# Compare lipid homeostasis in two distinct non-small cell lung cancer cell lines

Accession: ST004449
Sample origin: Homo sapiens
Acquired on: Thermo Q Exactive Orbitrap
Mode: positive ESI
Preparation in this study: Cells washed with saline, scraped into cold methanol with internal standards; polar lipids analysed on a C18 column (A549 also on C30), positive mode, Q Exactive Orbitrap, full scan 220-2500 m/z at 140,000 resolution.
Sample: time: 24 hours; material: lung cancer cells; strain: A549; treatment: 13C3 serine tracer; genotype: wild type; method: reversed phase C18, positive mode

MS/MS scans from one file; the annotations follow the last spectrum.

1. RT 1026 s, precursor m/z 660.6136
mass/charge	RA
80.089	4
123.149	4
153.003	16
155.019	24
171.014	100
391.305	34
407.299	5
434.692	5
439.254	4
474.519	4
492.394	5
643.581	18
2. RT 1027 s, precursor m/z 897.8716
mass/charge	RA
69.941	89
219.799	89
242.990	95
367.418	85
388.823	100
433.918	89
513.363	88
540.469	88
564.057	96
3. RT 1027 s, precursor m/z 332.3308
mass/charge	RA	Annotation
58.065	12	C3H8N+
70.942	3
91.054	44	C7H7+
120.053	3
153.003	5
154.004	4
155.018	3
171.013	21
172.014	13
224.119	3
226.879	4
240.115	8
240.268	21	C16H34N+ loss of C7H8
308.213	4
332.330	100	precursor
4. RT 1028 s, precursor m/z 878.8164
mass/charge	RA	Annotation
67.054	19	C5H7+
69.070	27	C5H9+
71.085	44	C5H11+
81.070	39	C6H9+
83.085	37	C6H11+
85.101	40	C6H13+
95.085	72	C7H11+
97.101	27	C7H13+
109.101	33	C8H13+
111.117	13	C8H15+
123.116	18	C9H15+
135.117	13	C10H15+
137.132	19	C10H17+
239.237	15	C16H31O+
551.502	24	C35H67O4+
577.516	83	C37H69O4+
579.532	97	C37H71O4+
605.551	100	C39H73O4+
5. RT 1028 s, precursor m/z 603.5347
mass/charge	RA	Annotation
55.054	33	C4H7+
57.070	23	C4H9+
67.054	47	C5H7+
69.070	73	C5H9+
81.070	70	C6H9+
83.085	74	C6H11+
93.069	35	C7H9+
95.086	100	C7H11+
97.101	48	C7H13+
107.085	23	C8H11+
109.101	54	C8H13+
111.116	18	C8H15+
121.101	46	C9H13+
135.116	30	C10H15+
149.132	24	C11H17+
247.242	22	C18H31+
265.251	19	C18H33O+
603.536	77	precursor
6. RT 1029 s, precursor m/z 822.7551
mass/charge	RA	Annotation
57.070	27	C4H9+
81.070	50	C6H9+
83.086	30	C6H11+
85.101	38	C6H13+
95.085	59	C7H11+
109.101	29	C8H13+
234.757	28
298.914	27
313.272	30
549.486	100	C35H65O4+
551.499	93
627.620	34
698.659	30
7. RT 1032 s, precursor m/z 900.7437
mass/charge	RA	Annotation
86.096	12	C5H12N+
91.998	11	CH2NO4+
111.956	5
184.073	100	C5H15NO4P+
562.573	6
8. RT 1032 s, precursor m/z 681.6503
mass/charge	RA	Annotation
63.094	7
70.965	7
74.060	6	C3H8NO+
100.112	52	C6H14N+
105.069	6
131.881	8
271.868	8
319.774	7
364.357	26	C24H46NO+
381.383	100	C24H49N2O+
417.850	8
645.629	62	C42H81N2O2+ loss of 2 H2O
9. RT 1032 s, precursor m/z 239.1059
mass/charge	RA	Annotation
60.077	1
78.069	1
80.948	1
85.100	1	C6H13+
88.076	3	C4H10NO+
89.060	2	C4H9O2+
99.092	1	C5H11N2+
109.065	1	C7H9O+
112.099	2
123.081	1	C8H11O+
131.118	10	C6H15N2O+
152.038	1	C4H10NO3S+ loss of C4H9NO
206.916	1
225.042	2
227.021	1
239.106	100	precursor
10. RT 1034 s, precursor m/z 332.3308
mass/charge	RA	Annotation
58.065	13	C3H8N+
68.000	3
90.913	3
91.054	36	C7H7+
126.079	3
154.003	4
171.014	17
172.013	15
185.958	3
209.897	4
239.111	5
240.114	7
240.268	21	C16H34N+ loss of C7H8
308.213	6
332.330	100	precursor
11. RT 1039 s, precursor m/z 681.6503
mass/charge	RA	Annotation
100.112	54	C6H14N+
103.070	8
117.138	13	C6H17N2+
197.806	8
287.801	8
364.355	23
381.383	100	C24H49N2O+
645.627	58	C42H81N2O2+ loss of 2 H2O
675.822	9
12. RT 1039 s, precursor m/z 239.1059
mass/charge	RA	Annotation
57.070	1	C4H9+
57.901	1
62.982	1
80.948	2
81.070	1	C6H9+
88.075	3	C4H10NO+
89.059	2	C4H9O2+
112.099	1
121.101	1
131.118	15	C6H15N2O+
152.037	2	C4H10NO3S+ loss of C4H9NO
239.106	100	precursor
13. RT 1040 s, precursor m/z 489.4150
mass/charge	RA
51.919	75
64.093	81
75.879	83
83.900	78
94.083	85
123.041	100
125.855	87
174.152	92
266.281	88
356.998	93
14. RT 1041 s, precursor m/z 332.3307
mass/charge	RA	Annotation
58.065	10	C3H8N+
91.054	33	C7H7+
91.992	3
156.021	4
171.014	17
172.014	11
239.111	4
240.114	10
240.268	24	C16H34N+ loss of C7H8
251.163	4
332.330	100	precursor
15. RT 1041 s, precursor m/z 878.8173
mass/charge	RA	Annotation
67.054	24	C5H7+
69.070	46	C5H9+
71.086	53	C5H11+
81.070	25	C6H9+
83.085	56	C6H11+
85.101	21	C6H13+
95.085	57	C7H11+
97.101	30	C7H13+
109.101	40	C8H13+
111.116	18	C8H15+
123.116	15	C9H15+
239.237	16	C16H31O+
361.299	12
551.507	13
577.519	100	C37H69O4+
578.527	15
579.532	79	C37H71O4+
605.549	95	C39H73O4+
16. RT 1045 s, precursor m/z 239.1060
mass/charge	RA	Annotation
80.948	2
88.076	2	C4H10NO+
89.060	3	C4H9O2+
104.045	1
112.099	2
131.118	12	C6H15N2O+
152.037	2	C4H10NO3S+ loss of C4H9NO
217.275	1
225.042	3
239.106	100	precursor
17. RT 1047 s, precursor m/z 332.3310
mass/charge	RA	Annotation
58.065	12	C3H8N+
91.054	39	C7H7+
171.014	16
172.014	9
223.116	5
240.113	11
240.268	29	C16H34N+ loss of C7H8
323.787	7
332.331	100	precursor
18. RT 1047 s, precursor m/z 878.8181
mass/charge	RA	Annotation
67.054	35	C5H7+
71.086	100	C5H11+
81.070	36	C6H9+
83.086	43	C6H11+
85.101	48	C6H13+
92.860	25
95.085	69	C7H11+
109.101	47	C8H13+
123.117	44	C9H15+
364.181	36
577.514	88
579.530	81
605.548	78	C39H73O4+
19. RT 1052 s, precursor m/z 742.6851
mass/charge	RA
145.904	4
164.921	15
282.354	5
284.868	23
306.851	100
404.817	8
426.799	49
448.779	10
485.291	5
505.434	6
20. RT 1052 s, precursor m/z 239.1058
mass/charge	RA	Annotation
84.081	1	C5H10N+
88.076	3	C4H10NO+
89.059	1
112.100	2
131.118	13	C6H15N2O+
152.037	1	C4H10NO3S+ loss of C4H9NO
221.096	1	C8H17N2O3S+ loss of H2O
239.105	100	precursor

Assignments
1 (660.6136): No annotation.
2 (897.8716): Unknown.
3 (332.3308): [M]+ of C23H42N: Benzyl-dimethyl-tetradecylammonium, CCCCCCCCCCCCCC[N+](C)(C)Cc1ccccc1, or an isomer much like it. Likely class: Benzene and substituted derivatives.
Possible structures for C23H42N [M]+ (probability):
0.48 Benzyl-dimethyl-tetradecylammonium, CCCCCCCCCCCCCC[N+](C)(C)Cc1ccccc1
0.52 none of these
4 (878.8164): triacylglycerol; TG 52:1; C55H104O6; [M+NH4]+.
5 (603.5347): Composition C39H71O4+; not identified further. Likely class: Glycerolipids.
6 (822.7551): Level 3: TG 48:1 | C51H96O6 | [M+NH4]+.
7 (900.7437): PC 44:1, C52H102NO8P, [M+H]+; phosphatidylcholine by its class-specific fragments. Only the total of carbons and double bonds is known.
8 (681.6503): Ion C42H85N2O4+, likely [M+H]+ of C42H84N2O4; structure open. Likely class: Fatty Acyls.
Possible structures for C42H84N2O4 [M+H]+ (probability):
0.30 CCCCCCC(O)CCCCCCCCCCC(=O)NCCCCCCNC(=O)CCCCCCCCCCC(O)CCCCCC
0.70 none of these
9 (239.1059): [M+H]+ of C8H18N2O4S: 4-(2-Hydroxyethyl)-1-piperazineethanesulfonic acid, O=S(=O)(O)CCN1CCN(CCO)CC1. Likely class: Diazinanes.
Possible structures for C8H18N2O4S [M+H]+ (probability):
0.96 4-(2-Hydroxyethyl)-1-piperazineethanesulfonic acid, O=S(=O)(O)CCN1CCN(CCO)CC1
0.04 none of these
10 (332.3308): [M]+ of C23H42N: Benzyl-dimethyl-tetradecylammonium, CCCCCCCCCCCCCC[N+](C)(C)Cc1ccccc1, or an isomer much like it. Likely class: Benzene and substituted derivatives.
Possible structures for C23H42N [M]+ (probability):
0.48 Benzyl-dimethyl-tetradecylammonium, CCCCCCCCCCCCCC[N+](C)(C)Cc1ccccc1
0.52 none of these
11 (681.6503): Ion C42H85N2O4+, likely [M+H]+ of C42H84N2O4; structure open. Likely class: Fatty Acyls.
Possible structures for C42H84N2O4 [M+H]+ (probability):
0.30 CCCCCCC(O)CCCCCCCCCCC(=O)NCCCCCCNC(=O)CCCCCCCCCCC(O)CCCCCC
0.70 none of these
12 (239.1059): [M+H]+ of C8H18N2O4S: 4-(2-Hydroxyethyl)-1-piperazineethanesulfonic acid, O=S(=O)(O)CCN1CCN(CCO)CC1. Likely class: Diazinanes.
Possible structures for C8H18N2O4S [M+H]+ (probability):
0.97 4-(2-Hydroxyethyl)-1-piperazineethanesulfonic acid, O=S(=O)(O)CCN1CCN(CCO)CC1
0.03 none of these
13 (489.4150): No confident match or formula.
14 (332.3307): [M]+ of C23H42N: Benzyl-dimethyl-tetradecylammonium, CCCCCCCCCCCCCC[N+](C)(C)Cc1ccccc1, or an isomer much like it. Likely class: Benzene and substituted derivatives.
Possible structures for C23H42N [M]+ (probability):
0.48 Benzyl-dimethyl-tetradecylammonium, CCCCCCCCCCCCCC[N+](C)(C)Cc1ccccc1
0.52 none of these
15 (878.8173): triacylglycerol; TG 52:1; C55H104O6; [M+NH4]+.
16 (239.1060): [M+H]+ of C8H18N2O4S: 4-(2-Hydroxyethyl)-1-piperazineethanesulfonic acid, O=S(=O)(O)CCN1CCN(CCO)CC1. Likely class: Diazinanes.
Possible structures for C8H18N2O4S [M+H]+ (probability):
0.98 4-(2-Hydroxyethyl)-1-piperazineethanesulfonic acid, O=S(=O)(O)CCN1CCN(CCO)CC1
0.02 none of these
17 (332.3310): [M]+ of C23H42N: Benzyl-dimethyl-tetradecylammonium, CCCCCCCCCCCCCC[N+](C)(C)Cc1ccccc1, or an isomer much like it. Likely class: Benzene and substituted derivatives.
Possible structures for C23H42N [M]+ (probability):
0.48 Benzyl-dimethyl-tetradecylammonium, CCCCCCCCCCCCCC[N+](C)(C)Cc1ccccc1
0.52 none of these
18 (878.8181): Level 3: TG 52:1 | C55H104O6 | [M+NH4]+.
19 (742.6851): Not annotated.
20 (239.1058): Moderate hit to 4-(2-Hydroxyethyl)-1-piperazineethanesulfonic acid, O=S(=O)([O-])CCN1CC[NH+](CCO)CC1; C8H18N2O4S as [M+H]+. The formula is firmer than the structure. Belongs to Diazinanes.
